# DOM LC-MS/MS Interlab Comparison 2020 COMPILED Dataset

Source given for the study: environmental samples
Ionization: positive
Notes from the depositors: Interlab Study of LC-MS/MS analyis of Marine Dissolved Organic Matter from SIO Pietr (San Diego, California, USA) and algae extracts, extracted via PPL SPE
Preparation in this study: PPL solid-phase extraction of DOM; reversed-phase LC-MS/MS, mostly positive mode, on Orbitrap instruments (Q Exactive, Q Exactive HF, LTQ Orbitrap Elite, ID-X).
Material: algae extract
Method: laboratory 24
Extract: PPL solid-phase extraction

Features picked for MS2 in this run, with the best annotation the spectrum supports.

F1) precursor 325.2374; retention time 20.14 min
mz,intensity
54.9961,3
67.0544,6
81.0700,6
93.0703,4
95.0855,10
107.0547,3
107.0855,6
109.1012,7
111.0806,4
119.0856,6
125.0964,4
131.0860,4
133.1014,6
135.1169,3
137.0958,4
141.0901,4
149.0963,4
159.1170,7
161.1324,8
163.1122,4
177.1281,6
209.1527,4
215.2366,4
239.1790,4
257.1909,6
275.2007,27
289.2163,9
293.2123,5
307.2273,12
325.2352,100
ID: Unknown.

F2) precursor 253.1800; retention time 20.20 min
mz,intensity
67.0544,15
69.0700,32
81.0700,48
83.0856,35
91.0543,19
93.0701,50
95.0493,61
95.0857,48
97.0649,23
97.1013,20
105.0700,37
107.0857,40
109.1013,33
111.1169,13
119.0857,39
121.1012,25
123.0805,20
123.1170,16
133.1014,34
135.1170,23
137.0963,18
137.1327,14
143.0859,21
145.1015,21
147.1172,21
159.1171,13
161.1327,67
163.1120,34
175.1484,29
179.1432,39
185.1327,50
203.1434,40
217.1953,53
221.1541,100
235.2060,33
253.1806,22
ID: C15H25O3+; most likely C15H24O3 as [M+H]+. No structure assigned. Estimated probability 0.74.
Peak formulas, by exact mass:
- 67.0544 C5H7+ loss of C10H18O3
- 69.0700 C5H9+ loss of C10H16O3
- 81.0700 C6H9+ loss of C9H16O3
- 83.0856 C6H11+ loss of C9H14O3
- 91.0543 C7H7+ loss of C8H18O3
- 93.0701 C7H9+ loss of C8H16O3
- 95.0493 C6H7O+ loss of C9H18O2
- 95.0857 C7H11+ loss of C8H14O3
- 97.0649 C6H9O+ loss of C9H16O2
- 97.1013 C7H13+ loss of C8H12O3
- 105.0700 C8H9+ loss of C7H16O3
- 107.0857 C8H11+ loss of C7H14O3
- 109.1013 C8H13+ loss of C7H12O3
- 111.1169 C8H15+ loss of C7H10O3
- 119.0857 C9H11+ loss of C6H14O3
- 123.0805 C8H11O+ loss of C7H14O2
- 123.1170 C9H15+ loss of C6H10O3
- 133.1014 C10H13+ loss of C5H12O3
- 135.1170 C10H15+ loss of C5H10O3
- 137.0963 C9H13O+ loss of C6H12O2
- 137.1327 C10H17+ loss of C5H8O3
- 147.1172 C11H15+ loss of C4H10O3
- 159.1171 C12H15+ loss of C3H10O3
- 161.1327 C12H17+ loss of C3H8O3
- 163.1120 C11H15O+ loss of C4H10O2
- 175.1484 C13H19+ loss of C2H6O3
- 179.1432 C12H19O+ loss of C3H6O2
- 185.1327 C14H17+ loss of CH8O3
- 203.1434 C14H19O+ loss of CH6O2
- 221.1541 C14H21O2+ loss of CH4O
- 253.1806 C15H25O3+ (precursor)

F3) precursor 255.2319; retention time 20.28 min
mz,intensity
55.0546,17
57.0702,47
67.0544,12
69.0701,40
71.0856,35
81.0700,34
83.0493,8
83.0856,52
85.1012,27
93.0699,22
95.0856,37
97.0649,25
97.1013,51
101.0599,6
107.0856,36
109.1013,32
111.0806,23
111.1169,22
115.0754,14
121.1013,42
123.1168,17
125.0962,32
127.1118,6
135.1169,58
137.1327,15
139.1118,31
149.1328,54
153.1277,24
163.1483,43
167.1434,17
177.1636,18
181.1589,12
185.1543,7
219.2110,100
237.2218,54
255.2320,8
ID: Composition C16H31O2+; not identified further. Estimated probability 1.00.
Peak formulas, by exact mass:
- 55.0546 C4H7+
- 57.0702 C4H9+ loss of C12H22O2
- 67.0544 C5H7+ loss of C11H24O2
- 69.0701 C5H9+ loss of C11H22O2
- 71.0856 C5H11+ loss of C11H20O2
- 81.0700 C6H9+ loss of C10H22O2
- 83.0493 C5H7O+ loss of C11H24O
- 83.0856 C6H11+ loss of C10H20O2
- 85.1012 C6H13+ loss of C10H18O2
- 93.0699 C7H9+ loss of C9H22O2
- 95.0856 C7H11+ loss of C9H20O2
- 97.0649 C6H9O+ loss of C10H22O
- 97.1013 C7H13+ loss of C9H18O2
- 101.0599 C5H9O2+ loss of C11H22
- 107.0856 C8H11+ loss of C8H20O2
- 109.1013 C8H13+ loss of C8H18O2
- 111.0806 C7H11O+ loss of C9H20O
- 111.1169 C8H15+ loss of C8H16O2
- 115.0754 C6H11O2+ loss of C10H20
- 123.1168 C9H15+ loss of C7H16O2
- 125.0962 C8H13O+ loss of C8H18O
- 127.1118 C8H15O+ loss of C8H16O
- 135.1169 C10H15+ loss of C6H16O2
- 137.1327 C10H17+ loss of C6H14O2
- 139.1118 C9H15O+ loss of C7H16O
- 153.1277 C10H17O+ loss of C6H14O
- 167.1434 C11H19O+ loss of C5H12O
- 177.1636 C13H21+ loss of C3H10O2
- 181.1589 C12H21O+ loss of C4H10O
- 185.1543 C11H21O2+ loss of C5H10
- 219.2110 C16H27+ loss of 2 H2O
- 237.2218 C16H29O+ loss of H2O
- 255.2320 C16H31O2+ (precursor)

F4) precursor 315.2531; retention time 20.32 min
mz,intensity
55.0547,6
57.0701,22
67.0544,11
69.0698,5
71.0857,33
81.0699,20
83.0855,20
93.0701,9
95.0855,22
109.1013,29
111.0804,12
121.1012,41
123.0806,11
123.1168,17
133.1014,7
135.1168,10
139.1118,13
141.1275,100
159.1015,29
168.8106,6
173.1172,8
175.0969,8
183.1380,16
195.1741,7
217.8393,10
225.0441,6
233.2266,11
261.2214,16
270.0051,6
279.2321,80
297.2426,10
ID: C18H35O4+; most likely C18H34O4 as [M+H]+. No structure assigned. Estimated probability 0.87.
Ranked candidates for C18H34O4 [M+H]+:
- 23% 8-hydroxy-8-(3-octyloxiran-2-yl)octanoic acid, CCCCCCCCC1OC1C(O)CCCCCCC(=O)O
- 77% other
Peak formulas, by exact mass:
- 55.0547 C4H7+
- 57.0701 C4H9+
- 67.0544 C5H7+
- 69.0698 C5H9+
- 71.0857 C5H11+
- 81.0699 C6H9+
- 83.0855 C6H11+
- 93.0701 C7H9+
- 95.0855 C7H11+
- 109.1013 C8H13+
- 111.0804 C7H11O+
- 123.0806 C8H11O+ loss of C10H24O3
- 123.1168 C9H15+ loss of C9H20O4
- 133.1014 C10H13+ loss of C8H22O4
- 135.1168 C10H15+ loss of C8H20O4
- 139.1118 C9H15O+ loss of C9H20O3
- 141.1275 C9H17O+ loss of C9H18O3
- 159.1015 C8H15O3+ loss of C10H20O
- 173.1172 C9H17O3+ loss of C9H18O
- 175.0969 C8H15O4+ loss of C10H20
- 183.1380 C11H19O2+ loss of C7H16O2
- 195.1741 C13H23O+ loss of C5H12O3
- 233.2266 C17H29+ loss of CH6O4
- 261.2214 C18H29O+ loss of 3 H2O
- 279.2321 C18H31O2+ loss of 2 H2O
- 297.2426 C18H33O3+ loss of H2O

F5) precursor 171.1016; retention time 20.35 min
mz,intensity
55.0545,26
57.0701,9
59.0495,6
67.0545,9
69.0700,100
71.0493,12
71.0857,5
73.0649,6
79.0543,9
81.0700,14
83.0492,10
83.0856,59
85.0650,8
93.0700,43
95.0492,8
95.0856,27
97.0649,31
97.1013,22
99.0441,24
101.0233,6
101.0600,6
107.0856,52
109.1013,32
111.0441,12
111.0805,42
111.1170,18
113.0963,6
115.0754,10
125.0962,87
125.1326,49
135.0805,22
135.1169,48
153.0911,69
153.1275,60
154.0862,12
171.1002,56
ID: Unknown.

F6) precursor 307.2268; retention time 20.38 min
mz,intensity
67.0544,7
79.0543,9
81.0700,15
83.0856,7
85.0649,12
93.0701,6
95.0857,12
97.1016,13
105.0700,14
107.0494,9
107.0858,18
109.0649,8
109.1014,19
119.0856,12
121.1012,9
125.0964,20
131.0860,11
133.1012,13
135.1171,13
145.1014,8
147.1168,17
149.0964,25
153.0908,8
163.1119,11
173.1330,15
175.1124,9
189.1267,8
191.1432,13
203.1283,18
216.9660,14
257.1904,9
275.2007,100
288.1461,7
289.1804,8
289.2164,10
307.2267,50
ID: Composition C19H31O3+; not identified further. Estimated probability 1.00.
Peak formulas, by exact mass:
- 67.0544 C5H7+
- 79.0543 C6H7+
- 81.0700 C6H9+
- 83.0856 C6H11+
- 85.0649 C5H9O+
- 93.0701 C7H9+
- 95.0857 C7H11+
- 97.1016 C7H13+
- 105.0700 C8H9+
- 107.0494 C7H7O+
- 107.0858 C8H11+
- 109.0649 C7H9O+ loss of C12H22O2
- 109.1014 C8H13+ loss of C11H18O3
- 119.0856 C9H11+ loss of C10H20O3
- 125.0964 C8H13O+ loss of C11H18O2
- 131.0860 C10H11+ loss of C9H20O3
- 133.1012 C10H13+ loss of C9H18O3
- 135.1171 C10H15+ loss of C9H16O3
- 145.1014 C11H13+ loss of C8H18O3
- 147.1168 C11H15+ loss of C8H16O3
- 149.0964 C10H13O+ loss of C9H18O2
- 153.0908 C9H13O2+ loss of C10H18O
- 163.1119 C11H15O+ loss of C8H16O2
- 173.1330 C13H17+ loss of C6H14O3
- 175.1124 C12H15O+ loss of C7H16O2
- 189.1267 C13H17O+ loss of C6H14O2
- 191.1432 C13H19O+ loss of C6H12O2
- 257.1904 C18H25O+ loss of CH6O2
- 275.2007 C18H27O2+ loss of CH4O
- 289.2164 C19H29O2+ loss of H2O
- 307.2267 C19H31O3+ (precursor)

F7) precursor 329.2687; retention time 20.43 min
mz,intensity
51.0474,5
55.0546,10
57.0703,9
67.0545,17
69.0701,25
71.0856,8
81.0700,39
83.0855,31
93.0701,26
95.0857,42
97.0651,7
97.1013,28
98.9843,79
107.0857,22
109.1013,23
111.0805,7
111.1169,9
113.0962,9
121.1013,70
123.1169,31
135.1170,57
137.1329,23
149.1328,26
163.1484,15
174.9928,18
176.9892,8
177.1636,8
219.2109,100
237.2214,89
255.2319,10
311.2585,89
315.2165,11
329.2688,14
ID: Composition C19H37O4+; not identified further. Estimated probability 1.00.
Peak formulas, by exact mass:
- 55.0546 C4H7+
- 57.0703 C4H9+
- 67.0545 C5H7+
- 69.0701 C5H9+
- 71.0856 C5H11+
- 81.0700 C6H9+
- 83.0855 C6H11+
- 93.0701 C7H9+
- 95.0857 C7H11+
- 97.0651 C6H9O+
- 97.1013 C7H13+
- 107.0857 C8H11+
- 109.1013 C8H13+
- 111.0805 C7H11O+
- 111.1169 C8H15+
- 113.0962 C7H13O+
- 123.1169 C9H15+
- 135.1170 C10H15+ loss of C9H22O4
- 137.1329 C10H17+ loss of C9H20O4
- 149.1328 C11H17+ loss of C8H20O4
- 163.1484 C12H19+ loss of C7H18O4
- 177.1636 C13H21+ loss of C6H16O4
- 219.2109 C16H27+ loss of C3H10O4
- 237.2214 C16H29O+ loss of C3H8O3
- 255.2319 C16H31O2+ loss of C3H6O2
- 311.2585 C19H35O3+ loss of H2O
- 329.2688 C19H37O4+ (precursor)

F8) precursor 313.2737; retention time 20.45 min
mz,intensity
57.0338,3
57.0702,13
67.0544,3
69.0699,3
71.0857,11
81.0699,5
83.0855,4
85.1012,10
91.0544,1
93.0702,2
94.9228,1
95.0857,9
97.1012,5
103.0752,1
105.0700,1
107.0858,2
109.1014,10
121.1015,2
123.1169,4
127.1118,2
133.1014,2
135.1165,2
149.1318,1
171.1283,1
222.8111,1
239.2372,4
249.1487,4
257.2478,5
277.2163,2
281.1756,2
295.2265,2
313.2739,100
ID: Composition C19H37O3+; not identified further. Class: Glycerolipids. Estimated probability 1.00.
Peak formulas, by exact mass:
- 57.0338 C3H5O+
- 57.0702 C4H9+
- 67.0544 C5H7+
- 69.0699 C5H9+
- 71.0857 C5H11+
- 81.0699 C6H9+
- 83.0855 C6H11+
- 85.1012 C6H13+
- 91.0544 C7H7+
- 93.0702 C7H9+
- 95.0857 C7H11+
- 97.1012 C7H13+
- 103.0752 C5H11O2+
- 105.0700 C8H9+
- 107.0858 C8H11+
- 109.1014 C8H13+
- 123.1169 C9H15+ loss of C10H22O3
- 127.1118 C8H15O+ loss of C11H22O2
- 133.1014 C10H13+ loss of C9H24O3
- 135.1165 C10H15+ loss of C9H22O3
- 149.1318 C11H17+ loss of C8H20O3
- 239.2372 C16H31O+ loss of C3H6O2
- 257.2478 C16H33O2+ loss of C3H4O
- 313.2739 C19H37O3+ (precursor)

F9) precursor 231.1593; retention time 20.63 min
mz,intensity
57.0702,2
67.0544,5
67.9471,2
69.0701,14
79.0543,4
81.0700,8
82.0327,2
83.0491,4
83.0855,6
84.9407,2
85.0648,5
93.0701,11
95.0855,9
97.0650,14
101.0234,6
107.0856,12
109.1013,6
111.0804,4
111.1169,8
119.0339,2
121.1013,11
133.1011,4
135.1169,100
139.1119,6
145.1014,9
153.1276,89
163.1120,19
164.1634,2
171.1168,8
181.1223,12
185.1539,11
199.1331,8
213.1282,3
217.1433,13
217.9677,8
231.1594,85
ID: Composition C12H23O4+; not identified further. Estimated probability 1.00.
Peak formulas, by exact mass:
- 67.0544 C5H7+ loss of C7H16O4
- 69.0701 C5H9+ loss of C7H14O4
- 81.0700 C6H9+ loss of C6H14O4
- 83.0491 C5H7O+ loss of C7H16O3
- 83.0855 C6H11+ loss of C6H12O4
- 85.0648 C5H9O+ loss of C7H14O3
- 93.0701 C7H9+ loss of C5H14O4
- 95.0855 C7H11+ loss of C5H12O4
- 97.0650 C6H9O+ loss of C6H14O3
- 101.0234 C4H5O3+ loss of C8H18O
- 107.0856 C8H11+ loss of C4H12O4
- 109.1013 C8H13+ loss of C4H10O4
- 111.0804 C7H11O+ loss of C5H12O3
- 111.1169 C8H15+ loss of C4H8O4
- 135.1169 C10H15+ loss of C2H8O4
- 139.1119 C9H15O+ loss of C3H8O3
- 145.1014 C11H13+ loss of CH10O4
- 153.1276 C10H17O+ loss of C2H6O3
- 163.1120 C11H15O+ loss of CH8O3
- 181.1223 C11H17O2+ loss of CH6O2
- 185.1539 C11H21O2+ loss of CH2O2
- 199.1331 C11H19O3+ loss of CH4O
- 217.1433 C11H21O4+ loss of CH2
- 231.1594 C12H23O4+ (precursor)

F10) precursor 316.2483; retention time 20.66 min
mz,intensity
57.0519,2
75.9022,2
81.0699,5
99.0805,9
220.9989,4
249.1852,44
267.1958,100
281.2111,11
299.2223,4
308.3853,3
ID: Composition C17H34NO4+; not identified further. Estimated probability 1.00.
Peak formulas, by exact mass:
- 81.0699 C6H9+
- 99.0805 C6H11O+
- 249.1852 C16H25O2+ loss of CH9NO2
- 267.1958 C16H27O3+ loss of CH7NO
- 281.2111 C17H29O3+ loss of H2O + NH3
- 299.2223 C17H31O4+ loss of NH3

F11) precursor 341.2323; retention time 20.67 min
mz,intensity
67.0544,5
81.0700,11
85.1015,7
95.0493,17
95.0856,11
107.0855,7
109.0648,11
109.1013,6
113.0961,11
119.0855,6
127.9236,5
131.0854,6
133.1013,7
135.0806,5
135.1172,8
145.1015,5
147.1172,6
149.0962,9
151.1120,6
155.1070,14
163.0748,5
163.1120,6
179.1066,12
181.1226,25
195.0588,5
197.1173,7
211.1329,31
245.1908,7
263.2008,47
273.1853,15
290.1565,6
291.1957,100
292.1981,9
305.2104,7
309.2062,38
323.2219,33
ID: Composition C19H33O5+; not identified further. Estimated probability 0.97.
Peak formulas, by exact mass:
- 67.0544 C5H7+
- 81.0700 C6H9+
- 85.1015 C6H13+
- 95.0493 C6H7O+
- 95.0856 C7H11+
- 107.0855 C8H11+
- 109.0648 C7H9O+
- 109.1013 C8H13+
- 113.0961 C7H13O+
- 119.0855 C9H11+
- 131.0854 C10H11+
- 133.1013 C10H13+
- 135.0806 C9H11O+
- 135.1172 C10H15+
- 145.1015 C11H13+ loss of C8H20O5
- 147.1172 C11H15+ loss of C8H18O5
- 149.0962 C10H13O+ loss of C9H20O4
- 151.1120 C10H15O+ loss of C9H18O4
- 155.1070 C9H15O2+ loss of C10H18O3
- 163.0748 C10H11O2+ loss of C9H22O3
- 163.1120 C11H15O+ loss of C8H18O4
- 179.1066 C11H15O2+ loss of C8H18O3
- 181.1226 C11H17O2+ loss of C8H16O3
- 197.1173 C11H17O3+ loss of C8H16O2
- 211.1329 C12H19O3+ loss of C7H14O2
- 245.1908 C17H25O+ loss of C2H8O4
- 263.2008 C17H27O2+ loss of C2H6O3
- 273.1853 C18H25O2+ loss of CH8O3
- 291.1957 C18H27O3+ loss of CH6O2
- 309.2062 C18H29O4+ loss of CH4O
- 323.2219 C19H31O4+ loss of H2O

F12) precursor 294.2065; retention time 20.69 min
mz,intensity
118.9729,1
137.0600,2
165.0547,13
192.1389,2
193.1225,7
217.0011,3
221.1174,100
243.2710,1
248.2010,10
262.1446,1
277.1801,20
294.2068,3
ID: Composition C17H28NO3+; not identified further. Estimated probability 1.00.
Peak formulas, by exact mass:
- 165.0547 C9H9O3+ loss of C8H19N
- 193.1225 C12H17O2+ loss of C5H11NO
- 221.1174 C13H17O3+ loss of C4H11N
- 248.2010 C16H26NO+ loss of CH2O2
- 277.1801 C17H25O3+ loss of NH3
- 294.2068 C17H28NO3+ (precursor)
